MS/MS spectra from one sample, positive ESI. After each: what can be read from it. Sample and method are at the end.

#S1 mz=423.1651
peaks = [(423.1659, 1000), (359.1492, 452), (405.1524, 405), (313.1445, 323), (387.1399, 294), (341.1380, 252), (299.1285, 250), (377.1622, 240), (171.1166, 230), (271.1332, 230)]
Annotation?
C21H27O9+; most likely C21H26O9 as [M+H]+. No structure assigned. Likely class: Prenol lipids. Retention time: 6.1 min.
Assigned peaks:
  171.1166 C13H15+
  271.1332 C17H19O3+
  299.1285 C18H19O4+
  313.1445 C19H21O4+
  341.1380 C20H21O5+ loss of CH6O4
  359.1492 C20H23O6+ loss of CH2O2 + H2O
  423.1659 C21H27O9+ precursor

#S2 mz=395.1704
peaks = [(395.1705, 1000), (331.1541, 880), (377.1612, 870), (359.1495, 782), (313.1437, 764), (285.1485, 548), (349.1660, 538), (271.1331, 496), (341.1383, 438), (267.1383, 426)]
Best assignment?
C20H27O8+; most likely C20H26O8 as [M+H]+. No structure assigned. Likely class: Prenol lipids. Retention time: 6.1 min.
Assigned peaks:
  267.1383 C18H19O2+
  271.1331 C17H19O3+
  285.1485 C18H21O3+
  313.1437 C19H21O4+ loss of CH6O4
  331.1541 C19H23O5+ loss of CH2O2 + H2O
  341.1383 C20H21O5+ loss of 3 H2O
  349.1660 C19H25O6+ loss of CH2O2
  359.1495 C20H23O6+ loss of 2 H2O
  377.1612 C20H25O7+ loss of H2O
  395.1705 C20H27O8+ precursor

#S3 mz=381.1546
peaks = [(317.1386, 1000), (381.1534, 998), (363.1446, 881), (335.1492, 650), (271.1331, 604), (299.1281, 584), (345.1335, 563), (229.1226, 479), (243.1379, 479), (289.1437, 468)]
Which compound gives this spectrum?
Composition C19H25O8+; not identified further. Retention time: 6.1 min.
Assigned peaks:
  229.1226 C15H17O2+
  243.1379 C16H19O2+
  271.1331 C17H19O3+
  289.1437 C17H21O4+ loss of C2H4O4
  299.1281 C18H19O4+ loss of CH6O4
  317.1386 C18H21O5+ loss of CH2O2 + H2O
  335.1492 C18H23O6+ loss of CH2O2
  345.1335 C19H21O6+ loss of 2 H2O
  363.1446 C19H23O7+ loss of H2O
  381.1534 C19H25O8+ precursor

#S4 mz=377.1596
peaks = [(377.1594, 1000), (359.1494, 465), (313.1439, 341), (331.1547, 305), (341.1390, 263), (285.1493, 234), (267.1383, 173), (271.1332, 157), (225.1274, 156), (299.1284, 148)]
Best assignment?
Composition C20H25O7+; not identified further. Retention time: 6.2 min.
Assigned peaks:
  225.1274 C16H17O+
  267.1383 C18H19O2+
  271.1332 C17H19O3+
  285.1493 C18H21O3+ loss of C2H4O4
  299.1284 C18H19O4+ loss of C2H6O3
  313.1439 C19H21O4+ loss of CH2O2 + H2O
  331.1547 C19H23O5+ loss of CH2O2
  341.1390 C20H21O5+ loss of 2 H2O
  359.1494 C20H23O6+ loss of H2O
  377.1594 C20H25O7+ precursor

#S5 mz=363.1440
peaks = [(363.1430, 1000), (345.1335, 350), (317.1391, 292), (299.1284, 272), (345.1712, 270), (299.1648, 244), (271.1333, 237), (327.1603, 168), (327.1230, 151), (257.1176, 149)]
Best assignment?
Composition C19H23O7+; not identified further. Retention time: 6.2 min.
Assigned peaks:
  257.1176 C16H17O3+
  271.1333 C17H19O3+ loss of C2H4O4
  299.1284 C18H19O4+ loss of CH2O2 + H2O
  317.1391 C18H21O5+ loss of CH2O2
  327.1230 C19H19O5+ loss of 2 H2O
  345.1335 C19H21O6+ loss of H2O
  363.1430 C19H23O7+ precursor

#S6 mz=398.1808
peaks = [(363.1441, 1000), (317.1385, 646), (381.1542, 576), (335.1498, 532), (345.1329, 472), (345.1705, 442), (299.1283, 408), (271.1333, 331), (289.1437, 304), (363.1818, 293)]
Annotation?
C19H28NO8+; most likely C19H24O8 as [M+NH4]+. No structure assigned. Retention time: 6.1 min.
Assigned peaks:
  271.1333 C17H19O3+
  289.1437 C17H21O4+
  299.1283 C18H19O4+ loss of CH9NO4
  317.1385 C18H21O5+ loss of CH7NO3
  335.1498 C18H23O6+ loss of CH5NO2
  345.1329 C19H21O6+ loss of 2 H2O + NH3
  363.1441 C19H23O7+ loss of H2O + NH3
  381.1542 C19H25O8+ loss of NH3

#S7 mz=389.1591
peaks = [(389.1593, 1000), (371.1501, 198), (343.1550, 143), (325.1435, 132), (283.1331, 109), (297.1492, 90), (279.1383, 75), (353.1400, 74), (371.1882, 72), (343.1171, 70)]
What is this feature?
Tentative composition C21H25O7+. Possibly formed in the source. Retention time: 6.1 min.
Assigned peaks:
  279.1383 C19H19O2+
  283.1331 C18H19O3+
  297.1492 C19H21O3+ loss of C2H4O4
  325.1435 C20H21O4+ loss of CH2O2 + H2O
  343.1171 C19H19O6+ loss of C2H6O
  343.1550 C20H23O5+ loss of CH2O2
  371.1501 C21H23O6+ loss of H2O
  389.1593 C21H25O7+ precursor

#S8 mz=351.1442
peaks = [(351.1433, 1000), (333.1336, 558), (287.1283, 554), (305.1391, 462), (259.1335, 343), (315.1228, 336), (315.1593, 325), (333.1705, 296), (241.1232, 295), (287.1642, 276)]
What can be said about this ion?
C18H23O7+; most likely C18H22O7 as [M+H]+. No structure assigned. Retention time: 6.1 min.
Assigned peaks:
  241.1232 C16H17O2+
  259.1335 C16H19O3+ loss of C2H4O4
  287.1283 C17H19O4+ loss of CH2O2 + H2O
  305.1391 C17H21O5+ loss of CH2O2
  315.1228 C18H19O5+ loss of 2 H2O
  333.1336 C18H21O6+ loss of H2O
  351.1433 C18H23O7+ precursor

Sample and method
Source given for the study: environmental samples
Acquired on: Q Exactive
Sample: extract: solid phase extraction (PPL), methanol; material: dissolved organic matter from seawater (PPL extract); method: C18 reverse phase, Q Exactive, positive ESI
Dataset: Lab ETNP 2017 and 2018
Tags: DOM, marine metabolomes
